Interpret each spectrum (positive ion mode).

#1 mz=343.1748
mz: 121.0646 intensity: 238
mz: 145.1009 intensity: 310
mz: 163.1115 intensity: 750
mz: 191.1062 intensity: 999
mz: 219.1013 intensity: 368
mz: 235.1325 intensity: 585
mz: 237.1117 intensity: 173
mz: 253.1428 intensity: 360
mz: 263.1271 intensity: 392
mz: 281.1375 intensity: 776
The ion is C17H27O7+. Confidence 1.00. Elutes at 169 s.
Peak formulas, by exact mass: 121.0646 C8H9O+; 145.1009 C11H13+; 163.1115 C11H15O+; 191.1062 C12H15O2+; 235.1325 C14H19O3+; 237.1117 C13H17O4+; 253.1428 C14H21O4+ (C3H6O3 lost); 263.1271 C15H19O4+ (C2H8O3 lost); 281.1375 C15H21O5+ (C2H6O2 lost)

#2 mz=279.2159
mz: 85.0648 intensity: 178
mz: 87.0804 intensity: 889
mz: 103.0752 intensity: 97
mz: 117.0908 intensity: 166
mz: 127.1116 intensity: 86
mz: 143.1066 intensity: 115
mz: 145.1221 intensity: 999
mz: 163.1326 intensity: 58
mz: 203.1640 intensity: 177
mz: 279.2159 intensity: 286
Ion C14H31O5+, likely [M+H]+ of C14H30O5; structure open. Confidence 0.97. Elutes at 192 s.
Peak formulas, by exact mass: 85.0648 C5H9O+; 87.0804 C5H11O+; 103.0752 C5H11O2+; 117.0908 C6H13O2+; 127.1116 C8H15O+; 143.1066 C8H15O2+; 145.1221 C8H17O2+; 163.1326 C8H19O3+; 203.1640 C11H23O3+ (C3H8O2 lost); 279.2159 C14H31O5+ precursor

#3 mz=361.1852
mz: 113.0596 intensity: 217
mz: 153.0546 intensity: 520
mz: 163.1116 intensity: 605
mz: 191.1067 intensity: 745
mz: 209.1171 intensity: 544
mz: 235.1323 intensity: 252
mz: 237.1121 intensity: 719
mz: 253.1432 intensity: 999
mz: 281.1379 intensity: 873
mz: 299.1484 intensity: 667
The ion is C17H29O8+. Confidence 0.99. Elutes at 171 s.
Peak formulas, by exact mass: 113.0596 C6H9O2+; 153.0546 C8H9O3+; 163.1116 C11H15O+; 191.1067 C12H15O2+; 209.1171 C12H17O3+; 235.1323 C14H19O3+; 253.1432 C14H21O4+; 281.1379 C15H21O5+ (C2H8O3 lost); 299.1484 C15H23O6+ (C2H6O2 lost)

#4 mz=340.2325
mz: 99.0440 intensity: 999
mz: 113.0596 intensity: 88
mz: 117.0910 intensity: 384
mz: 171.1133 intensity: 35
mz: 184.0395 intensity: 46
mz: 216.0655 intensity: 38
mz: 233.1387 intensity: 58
Ion C15H34NO7+, likely [M+NH4]+ of C15H30O7; structure open. Confidence 0.96. Elutes at 181 s.
Peak formulas, by exact mass: 99.0440 C5H7O2+; 113.0596 C6H9O2+; 117.0910 C6H13O2+
Structure candidates for C15H30O7 [M+NH4]+, most likely first: CCOCCOCCOCCC(=O)OCCOCCOCC (in silico): 0.13; CCOCCOCCOCCOCCOCCC(=O)OCC: 0.10; CCOCCOCCOCCOCCOCCOCC1CO1: 0.10; none of these: 0.67

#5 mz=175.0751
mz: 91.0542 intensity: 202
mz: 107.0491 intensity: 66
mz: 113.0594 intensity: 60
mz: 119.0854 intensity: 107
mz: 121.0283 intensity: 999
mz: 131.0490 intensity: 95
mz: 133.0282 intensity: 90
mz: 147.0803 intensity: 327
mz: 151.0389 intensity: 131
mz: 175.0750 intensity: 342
The ion is C11H11O2+. Confidence 1.00. Elutes at 187 s.
Peak formulas, by exact mass: 91.0542 C7H7+ (C4H4O2 lost); 107.0491 C7H7O+ (C4H4O lost); 119.0854 C9H11+ (C2O2 lost); 121.0283 C7H5O2+ (C4H6 lost); 131.0490 C9H7O+ (C2H4O lost); 133.0282 C8H5O2+ (C3H6 lost); 147.0803 C10H11O+ (CO lost); 175.0750 C11H11O2+ precursor

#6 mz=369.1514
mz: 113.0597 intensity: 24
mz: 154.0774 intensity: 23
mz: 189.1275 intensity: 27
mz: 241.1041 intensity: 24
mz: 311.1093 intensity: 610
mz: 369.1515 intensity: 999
Ion C16H26NaO8+, likely [M+Na]+ of C16H26O8; structure open. Confidence 0.92. Elutes at 177 s.
Peak formulas, by exact mass: 189.1275 C13H17O+; 311.1093 C13H20NaO7+ (C3H6O lost); 369.1515 C16H26NaO8+ precursor
Structure candidates for C16H26O8 [M+Na]+, most likely first: C=C(C)C(=O)OCCOC(=O)CCCC1C(O)OC(C)(C)OC1O: 0.07; C=C(C)C(=O)OCCOCCOCCOCCOC(=O)CC(C)=O: 0.03; C=C(C)C(=O)OCCOCCOCCOC(=O)C1COC(C)(C)O1 (in silico): 0.03; none of these: 0.87

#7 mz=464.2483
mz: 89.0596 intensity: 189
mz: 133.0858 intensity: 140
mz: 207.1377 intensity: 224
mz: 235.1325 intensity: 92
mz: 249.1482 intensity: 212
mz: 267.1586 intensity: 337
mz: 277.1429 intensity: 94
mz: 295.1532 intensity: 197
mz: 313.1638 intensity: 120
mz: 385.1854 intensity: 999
Ion C21H38NO10+, likely [M+NH4]+ of C21H34O10; structure open. Confidence 0.96. Elutes at 180 s.
Peak formulas, by exact mass: 89.0596 C4H9O2+; 133.0858 C6H13O3+; 207.1377 C13H19O2+; 235.1325 C14H19O3+; 249.1482 C15H21O3+; 267.1586 C15H23O4+; 313.1638 C16H25O6+; 385.1854 C19H29O8+ (C2H9NO2 lost)

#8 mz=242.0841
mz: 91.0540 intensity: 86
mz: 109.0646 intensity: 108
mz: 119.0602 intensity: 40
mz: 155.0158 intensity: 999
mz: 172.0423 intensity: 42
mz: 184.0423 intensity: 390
Ion C11H16NO3S+, likely [M+H]+ of C11H15NO3S; structure open. Likely class: Benzene and substituted derivatives. Confidence 0.78. Elutes at 178 s.
Peak formulas, by exact mass: 91.0540 C7H7+; 109.0646 C7H9O+; 155.0158 C7H7O2S+ (C4H9NO lost); 172.0423 C7H10NO2S+ (C4H6O lost); 184.0423 C8H10NO2S+ (C3H6O lost)

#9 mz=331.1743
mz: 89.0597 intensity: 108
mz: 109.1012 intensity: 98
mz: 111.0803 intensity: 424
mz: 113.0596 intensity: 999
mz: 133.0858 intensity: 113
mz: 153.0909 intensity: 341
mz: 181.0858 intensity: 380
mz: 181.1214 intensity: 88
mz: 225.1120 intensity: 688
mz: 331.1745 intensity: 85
Tentative composition C16H27O7+. Confidence 0.75. Elutes at 171 s.
Peak formulas, by exact mass: 89.0597 C4H9O2+; 109.1012 C8H13+; 111.0803 C7H11O+; 113.0596 C6H9O2+; 133.0858 C6H13O3+; 153.0909 C9H13O2+; 181.0858 C10H13O3+; 181.1214 C11H17O2+; 225.1120 C12H17O4+; 331.1745 C16H27O7+ precursor

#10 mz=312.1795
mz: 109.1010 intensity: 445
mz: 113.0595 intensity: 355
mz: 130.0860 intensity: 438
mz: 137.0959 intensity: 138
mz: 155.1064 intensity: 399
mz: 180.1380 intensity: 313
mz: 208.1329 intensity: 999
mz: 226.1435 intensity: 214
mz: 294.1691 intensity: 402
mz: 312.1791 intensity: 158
The ion is C16H26NO5+. Confidence 0.94. Elutes at 180 s.
Peak formulas, by exact mass: 109.1010 C8H13+; 113.0595 C6H9O2+; 130.0860 C6H12NO2+; 137.0959 C9H13O+; 155.1064 C9H15O2+; 180.1380 C11H18NO+; 208.1329 C12H18NO2+; 226.1435 C12H20NO3+ (C4H6O2 lost); 294.1691 C16H24NO4+ (H2O lost); 312.1791 C16H26NO5+ precursor

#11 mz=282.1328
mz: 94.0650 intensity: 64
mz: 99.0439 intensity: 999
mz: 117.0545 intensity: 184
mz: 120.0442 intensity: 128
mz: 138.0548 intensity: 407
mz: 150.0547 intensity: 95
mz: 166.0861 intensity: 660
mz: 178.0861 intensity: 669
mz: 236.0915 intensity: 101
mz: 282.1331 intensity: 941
Ion C14H20NO5+, likely [M+H]+ of C14H19NO5; structure open. Confidence 0.88. Elutes at 187 s.
Peak formulas, by exact mass: 94.0650 C6H8N+; 99.0439 C5H7O2+; 117.0545 C5H9O3+; 120.0442 C7H6NO+; 138.0548 C7H8NO2+; 150.0547 C8H8NO2+; 166.0861 C9H12NO2+; 178.0861 C10H12NO2+; 236.0915 C12H14NO4+ (C2H6O lost); 282.1331 C14H20NO5+ precursor

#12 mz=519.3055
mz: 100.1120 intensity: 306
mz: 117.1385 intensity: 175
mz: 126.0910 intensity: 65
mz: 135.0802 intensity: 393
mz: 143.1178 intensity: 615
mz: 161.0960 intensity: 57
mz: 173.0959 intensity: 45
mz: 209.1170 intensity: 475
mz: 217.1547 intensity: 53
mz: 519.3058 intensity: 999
The ion is C28H43N2O7+. Likely class: Benzene and substituted derivatives. Confidence 0.98. Elutes at 183 s.
Peak formulas, by exact mass: 100.1120 C6H14N+; 117.1385 C6H17N2+; 126.0910 C7H12NO+; 135.0802 C9H11O+; 143.1178 C7H15N2O+; 161.0960 C11H13O+; 173.0959 C12H13O+; 209.1170 C12H17O3+; 217.1547 C10H21N2O3+; 519.3058 C28H43N2O7+ precursor

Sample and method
Source: Homo sapiens
Mass spectrometer: Q Exactive
Preparation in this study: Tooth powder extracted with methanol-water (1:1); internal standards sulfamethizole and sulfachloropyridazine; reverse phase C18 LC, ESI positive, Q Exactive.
Material: tooth powder
Method: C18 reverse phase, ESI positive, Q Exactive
Extract: methanol-water (1:1)
Clinical group: no disease reported
Study: phase2 1000 teeth
Keywords: Teeth, Stains
